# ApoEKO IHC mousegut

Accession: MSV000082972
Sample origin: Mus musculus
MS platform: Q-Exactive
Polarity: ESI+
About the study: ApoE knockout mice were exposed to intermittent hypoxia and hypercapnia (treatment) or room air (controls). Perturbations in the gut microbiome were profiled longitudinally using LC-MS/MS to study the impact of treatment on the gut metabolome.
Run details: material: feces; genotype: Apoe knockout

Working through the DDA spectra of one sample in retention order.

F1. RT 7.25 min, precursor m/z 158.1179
56.0500 (28) = C3H6N+; 57.0340 (20) = C3H5O+; 59.0609 (31); 60.0449 (13) = C2H6NO+ loss of C6H10O; 69.0703 (7) = C5H9+ loss of C3H7NO2; 70.0656 (20) = C4H8N+ loss of C4H8O2; 72.0448 (73) = C3H6NO+ loss of C5H10O; 72.0811 (52) = C4H10N+ loss of C4H6O2; 75.0431 (23); 75.0556 (20); 76.0508 (41); 86.0966 (50) = C5H12N+ loss of C3H4O2; 87.0555 (33); 88.0044 (15); 95.0123 (25); 98.0603 (13) = C5H8NO+ loss of C3H8O; 98.0715 (36); 99.0556 (29); 100.0760 (54) = C5H10NO+ loss of C3H6O; 101.0598 (11) = C5H9O2+ loss of C3H7N; 102.0553 (22) = C4H8NO2+ loss of C4H8; 102.0916 (25) = C5H12NO+ loss of C3H4O; 104.0177 (8); 111.0206 (20); 112.1124 (100) = C7H14N+ loss of CH2O2; 113.0714 (8); 114.0553 (31) = C5H8NO2+ loss of C3H8; 115.9646 (15); 116.0823 (12); 118.0286 (30); 118.0615 (74); 118.0867 (16) = C5H12NO2+ loss of C3H4; 119.0264 (13); 126.0665 (25); 130.1232 (11) = C7H16NO+ loss of CO; 158.1178 (32) = C8H16NO2+ (precursor)
Call: Ion C8H16NO2+, likely [M+H]+ of C8H15NO2; structure open. (p = 0.91)

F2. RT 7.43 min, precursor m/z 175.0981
70.0655 (13) = C4H8N+; 72.0812 (4); 82.0527 (3); 84.0447 (3); 88.0218 (27); 93.0450 (9) = C5H5N2+ loss of C4H6N2; 94.0401 (3) = C4H4N3+ loss of C5H7N; 94.0655 (2) = C6H8N+ loss of C3H3N3; 95.0241 (3); 107.0606 (12) = C6H7N2+ loss of C3H4N2; 108.0558 (4) = C5H6N3+ loss of C4H5N; 113.0712 (10); 114.0552 (3); 115.0759 (3); 116.0710 (8); 123.0795 (2); 130.0328 (22); 132.0813 (8); 133.0765 (13) = C8H9N2+ loss of CH2N2; 134.0718 (49) = C7H8N3+ loss of C2H3N; 135.0560 (9); 135.0673 (14) = C6H7N4+ loss of C3H4; 135.0796 (3); 135.0923 (10) = C8H11N2+ loss of CN2; 136.0512 (7); 136.0625 (3); 136.0763 (4); 136.0876 (9) = C7H10N3+ loss of C2HN; 136.1003 (11); 148.0874 (18) = C8H10N3+ loss of HCN; 149.0714 (4); 149.0832 (2) = C7H9N4+ loss of C2H2; 158.0717 (26) = C9H8N3+ loss of NH3; 159.0669 (6) = C8H7N4+ loss of CH4; 159.0769 (16); 175.0985 (100) = C9H11N4+ (precursor)
Call: The ion is C9H11N4+. (p = 0.91)

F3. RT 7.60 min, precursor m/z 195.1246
58.0657 (9) = C3H8N+; 59.0609 (12) = C2H7N2+; 60.0449 (8) = C2H6NO+; 89.0599 (22); 96.0446 (10) = C5H6NO+ loss of C4H9N3; 109.0764 (13) = C6H9N2+ loss of C3H6N2O; 110.0716 (9) = C5H8N3+ loss of C4H7NO; 111.0921 (9) = C6H11N2+ loss of C3H4N2O; 112.0508 (24) = C4H6N3O+ loss of C5H9N; 112.0873 (9) = C5H10N3+ loss of C4H5NO; 113.0714 (11) = C5H9N2O+ loss of C4H6N2; 113.9641 (24); 123.0796 (38) = C6H9N3+•; 124.0874 (8) = C6H10N3+ loss of C3H5NO; 125.0827 (10); 126.0668 (29) = C5H8N3O+ loss of C4H7N; 131.9749 (9); 135.0923 (9) = C8H11N2+ loss of CH4N2O; 136.0516 (18) = C6H6N3O+ loss of C3H9N; 136.0876 (100) = C7H10N3+ loss of C2H5NO; 137.0717 (19) = C7H9N2O+ loss of C2H6N2; 150.0667 (11) = C7H8N3O+ loss of C2H7N; 150.1031 (81) = C8H12N3+ loss of CH3NO; 152.0823 (16) = C7H10N3O+ loss of C2H5N; 153.0777 (42) = C6H9N4O+ loss of C3H6; 153.1025 (16) = C8H13N2O+ loss of CH2N2; 153.1140 (14) = C7H13N4+ loss of C2H2O; 154.0615 (21); 154.0978 (20) = C7H12N3O+ loss of C2H3N; 155.0818 (15); 167.0931 (10) = C7H11N4O+ loss of C2H4; 177.0776 (9); 177.1030 (8); 178.0618 (5); 178.0981 (27) = C9H12N3O+ loss of NH3; 195.1253 (24) = C9H15N4O+ (precursor)
Call: Ion formula probably C9H15N4O+. Another ion of the same compound would help confirm this. (p = 0.81)

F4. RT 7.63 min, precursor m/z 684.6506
56.0502 (3); 57.0340 (8) = C3H5O+; 57.0704 (10) = C4H9+; 59.0497 (25) = C3H7O+; 60.0449 (100) = C2H6NO+; 67.0547 (4) = C5H7+; 69.0703 (12) = C5H9+; 71.0859 (9) = C5H11+; 79.0547 (3); 81.0702 (11) = C6H9+; 83.0858 (4) = C6H11+; 86.0603 (11) = C4H8NO+; 87.0443 (3); 89.0598 (3); 93.0701 (4) = C7H9+; 95.0857 (17) = C7H11+; 97.1014 (8) = C7H13+; 109.1017 (4); 121.1018 (4) = C9H13+; 135.1174 (4) = C10H15+; 252.2692 (10) = C17H34N+; 253.2722 (4); 254.2853 (3); 264.2691 (46) = C18H34N+; 265.2529 (11) = C18H33O+; 265.2727 (5); 282.2796 (84) = C18H36NO+; 283.2835 (17); 300.2901 (39) = C18H38NO2+; 301.2934 (4); 310.3110 (5) = C20H40NO+; 369.3532 (4) = C27H45+; 384.3845 (3); 648.6293 (4); 666.6410 (23) = C42H84NO4+ loss of H2O; 667.6442 (4)
Call: The ion is C42H86NO5+. Class: Sphingolipids. (p = 1.00)

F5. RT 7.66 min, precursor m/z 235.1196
107.0608 (44) = C6H7N2+; 110.0718 (14) = C5H8N3+; 124.0875 (100) = C6H10N3+; 125.0716 (27) = C6H9N2O+; 125.0828 (20) = C5H9N4+; 134.0718 (14) = C7H8N3+; 136.0876 (14) = C7H10N3+ loss of C4H5NO2; 148.0873 (39) = C8H10N3+ loss of C3H5NO2; 149.0825 (18) = C7H9N4+ loss of C4H6O2; 150.0666 (19) = C7H8N3O+ loss of C4H7NO; 151.0873 (13) = C8H11N2O+ loss of C3H4N2O; 151.0985 (22) = C7H11N4+ loss of C4H4O2; 152.0823 (50) = C7H10N3O+ loss of C4H5NO; 165.1139 (35) = C8H13N4+ loss of C3H2O2; 166.0978 (27) = C8H12N3O+ loss of C3H3NO; 175.0986 (28) = C9H11N4+ loss of C2H4O2; 176.0825 (46) = C9H10N3O+ loss of C2H5NO; 176.1188 (16) = C10H14N3+ loss of CHNO2; 177.0664 (19) = C9H9N2O2+ loss of C2H6N2; 177.0780 (32) = C8H9N4O+ loss of C3H6O; 177.1029 (49) = C10H13N2O+ loss of CH2N2O; 178.0616 (17) = C8H8N3O2+ loss of C3H7N; 178.0980 (27) = C9H12N3O+ loss of C2H3NO; 190.0983 (19) = C10H12N3O+ loss of CH3NO; 192.1140 (16) = C10H14N3O+ loss of HNCO; 193.0985 (14) = C10H13N2O2+ loss of CH2N2; 193.1093 (53) = C9H13N4O+ loss of C2H2O; 193.1344 (13); 194.0937 (35) = C9H12N3O2+ loss of C2H3N; 194.1050 (25) = C10H14N2O2+•; 194.1296 (40); 195.0888 (14) = C8H11N4O2+ loss of C3H4; 207.1248 (20) = C10H15N4O+ loss of CO; 217.1086 (14) = C11H13N4O+ loss of H2O; 218.0929 (22) = C11H12N3O2+ loss of NH3; 235.1194 (53) = C11H15N4O2+ (precursor)
Call: Ion formula probably C11H15N4O2+. (p = 0.50)
